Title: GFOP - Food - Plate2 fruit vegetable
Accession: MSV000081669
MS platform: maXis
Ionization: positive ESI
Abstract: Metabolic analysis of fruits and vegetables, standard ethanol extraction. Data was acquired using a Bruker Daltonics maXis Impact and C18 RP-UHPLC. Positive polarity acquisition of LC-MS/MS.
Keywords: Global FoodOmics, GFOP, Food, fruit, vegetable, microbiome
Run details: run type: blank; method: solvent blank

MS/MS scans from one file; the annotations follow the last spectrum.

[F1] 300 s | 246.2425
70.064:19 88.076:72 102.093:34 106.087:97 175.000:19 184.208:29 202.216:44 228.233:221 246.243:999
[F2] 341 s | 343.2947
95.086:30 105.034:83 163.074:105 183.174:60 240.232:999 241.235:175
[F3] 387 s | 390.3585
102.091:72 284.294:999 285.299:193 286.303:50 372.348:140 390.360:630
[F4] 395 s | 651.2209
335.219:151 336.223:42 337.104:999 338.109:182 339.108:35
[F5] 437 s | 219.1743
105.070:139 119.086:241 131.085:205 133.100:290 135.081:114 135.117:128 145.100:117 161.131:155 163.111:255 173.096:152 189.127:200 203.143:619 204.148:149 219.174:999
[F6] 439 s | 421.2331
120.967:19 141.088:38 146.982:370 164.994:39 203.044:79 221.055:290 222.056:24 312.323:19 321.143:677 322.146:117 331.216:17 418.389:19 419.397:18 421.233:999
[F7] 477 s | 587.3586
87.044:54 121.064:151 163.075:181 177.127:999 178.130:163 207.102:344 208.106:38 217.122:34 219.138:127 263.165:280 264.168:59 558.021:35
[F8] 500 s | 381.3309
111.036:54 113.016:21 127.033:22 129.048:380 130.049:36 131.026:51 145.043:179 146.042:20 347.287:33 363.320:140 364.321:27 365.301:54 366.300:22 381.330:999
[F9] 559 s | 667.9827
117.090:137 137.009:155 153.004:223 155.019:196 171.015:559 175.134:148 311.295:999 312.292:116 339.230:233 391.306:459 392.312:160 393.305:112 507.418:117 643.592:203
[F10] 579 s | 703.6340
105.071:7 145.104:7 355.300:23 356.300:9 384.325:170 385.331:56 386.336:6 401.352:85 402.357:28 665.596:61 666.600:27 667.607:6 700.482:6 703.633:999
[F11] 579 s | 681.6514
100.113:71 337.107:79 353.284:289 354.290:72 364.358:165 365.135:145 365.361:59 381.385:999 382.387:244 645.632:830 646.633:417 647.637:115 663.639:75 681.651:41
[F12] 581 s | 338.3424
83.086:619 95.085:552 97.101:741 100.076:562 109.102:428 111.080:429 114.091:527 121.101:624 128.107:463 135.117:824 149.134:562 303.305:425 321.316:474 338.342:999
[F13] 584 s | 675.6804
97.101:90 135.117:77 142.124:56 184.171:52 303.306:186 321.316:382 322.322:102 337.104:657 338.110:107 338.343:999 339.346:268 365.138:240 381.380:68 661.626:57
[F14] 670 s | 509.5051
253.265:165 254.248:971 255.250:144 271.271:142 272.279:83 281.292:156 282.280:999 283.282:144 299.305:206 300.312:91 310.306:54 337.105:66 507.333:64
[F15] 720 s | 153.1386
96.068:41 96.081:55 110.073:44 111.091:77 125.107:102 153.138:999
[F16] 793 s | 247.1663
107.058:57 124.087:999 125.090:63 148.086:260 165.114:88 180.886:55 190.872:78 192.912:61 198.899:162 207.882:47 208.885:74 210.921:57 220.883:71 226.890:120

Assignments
F1 (246.2425): The ion is C14H32NO2+.
Peaks:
- 202.216 C12H28NO+ loss of C2H4O
- 228.233 C14H30NO+ loss of H2O
- 246.243 precursor
F2 (343.2947): The ion is C19H39N2O3+. Class: Carboxylic acids and derivatives.
Peaks:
- 105.034 C7H5O+
- 183.174 C12H23O+
- 240.232 C15H30NO+
F3 (390.3585): C22H48NO4+ fits the precursor and fragments; [M+H]+ of C22H47NO4. Structure not assigned.
Peaks:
- 102.091 C5H12NO+
- 284.294 C18H38NO+
- 372.348 C22H46NO3+ loss of H2O
- 390.360 precursor
F4 (651.2209): The ion is C36H36NaO10+.
Peaks:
- 337.104 C18H18NaO5+
F5 (219.1743): The ion is C15H23O+. Confidence 1.00.
Peaks:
- 105.070 C8H9+
- 119.086 C9H11+
- 133.100 C10H13+ loss of C5H10O
- 135.081 C9H11O+ loss of C6H12
- 135.117 C10H15+ loss of C5H8O
- 163.111 C11H15O+ loss of C4H8
- 189.127 C13H17O+ loss of C2H6
- 203.143 C14H19O+ loss of CH4
- 219.174 precursor
F6 (421.2331): C18H39NaO7P+; most likely C18H39O7P as [M+Na]+. No structure assigned. Class: Organic phosphoric acids and derivatives. Confidence 0.98.
Ranked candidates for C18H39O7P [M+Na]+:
- Tri(butoxyethyl)phosphate, CCCCOCCOP(=O)(OCCOCCCC)OCCOCCCC, p=0.17
- none of these, p=0.83
Peaks:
- 141.088 C6H14NaO2+
- 146.982 C2H5NaO4P+
- 203.044 C6H13NaO4P+
- 221.055 C6H15NaO5P+
- 321.143 C12H27NaO6P+
- 421.233 precursor
F7 (587.3586): Level 3: C34H50O8 | [M+H]+ | Cc1cc(CCC(=O)OCCOCCOCCOC(=O)CCc2cc(C)c(O)c(C(C)(C)C)c2)cc(C(C)(C)C)c1O or isomer.
Peaks:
- 87.044 C4H7O2+
- 121.064 C8H9O+
- 163.075 C10H11O2+
- 177.127 C12H17O+
- 207.102 C12H15O3+
- 219.138 C14H19O2+
- 263.165 C16H23O3+
F8 (381.3309): Unassigned.
F9 (667.9827): Unassigned.
F10 (703.6340): C42H84N2NaO4+; most likely C42H84N2O4 as [M+Na]+. No structure assigned. Class: Fatty Acyls. This ion alone may not settle the call. Confidence 0.93.
Peaks:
- 355.300 C25H39O+
- 401.352 C24H46N2NaO+
- 703.633 precursor
F11 (681.6514): C42H85N2O4+; most likely C42H84N2O4 as [M+H]+. No structure assigned. Class: Fatty Acyls. Confidence 0.98.
Ranked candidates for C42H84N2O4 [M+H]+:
- CCCCCCC(O)CCCCCCCCCCC(=O)NCCCCCCNC(=O)CCCCCCCCCCC(O)CCCCCC, p=0.51
- CCCCCCCCC(O)CCCCCCCCC(=O)NCCCCCCNC(=O)CCCCCCCCC(O)CCCCCCCC, p=0.04
- none of these, p=0.45
Peaks:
- 100.113 C6H14N+
- 353.284 C25H37O+
- 364.358 C24H46NO+
- 381.385 C24H49N2O+
- 645.632 C42H81N2O2+ loss of 2 H2O
- 663.639 C42H83N2O3+ loss of H2O
- 681.651 precursor
F12 (338.3424): The ion is C22H44NO+. Confidence 1.00.
Peaks:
- 83.086 C6H11+
- 95.085 C7H11+
- 97.101 C7H13+
- 100.076 C5H10NO+
- 109.102 C8H13+
- 111.080 C7H11O+
- 114.091 C6H12NO+
- 121.101 C9H13+
- 128.107 C7H14NO+
- 135.117 C10H15+
- 149.134 C11H17+
- 303.305 C22H39+ loss of H2O + NH3
- 321.316 C22H41O+ loss of NH3
- 338.342 precursor
F13 (675.6804): The ion is C44H87N2O2+. Class: Fatty Acyls. Confidence 0.99.
Peaks:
- 97.101 C7H13+
- 135.117 C10H15+
- 303.306 C22H39+
- 321.316 C22H41O+
- 338.343 C22H44NO+
F14 (509.5051): C32H65N2O2+; most likely C32H64N2O2 as [M+H]+. No structure assigned. Class: Fatty Acyls. Confidence 0.94.
Ranked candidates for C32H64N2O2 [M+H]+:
- N-[2-(tetradecanoylamino)ethyl]hexadecanamide, CCCCCCCCCCCCCCCC(=O)NCCNC(=O)CCCCCCCCCCCCC, p=0.50
- none of these, p=0.50
Peaks:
- 253.265 C16H33N2+
- 254.248 C16H32NO+
- 282.280 C18H36NO+
- 299.305 C18H39N2O+
F15 (153.1386): The ion is C9H17N2+. Class: Azepanes. Confidence 1.00.
Peaks:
- 96.081 C6H10N+ loss of C3H7N
- 111.091 C6H11N2+ loss of C3H6
- 125.107 C7H13N2+ loss of C2H4
- 153.138 precursor
F16 (247.1663): The ion is C12H19N6+.
Peaks:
- 124.087 C6H10N3+
- 148.086 C8H10N3+ loss of C4H9N3
- 165.114 C8H13N4+ loss of C4H6N2
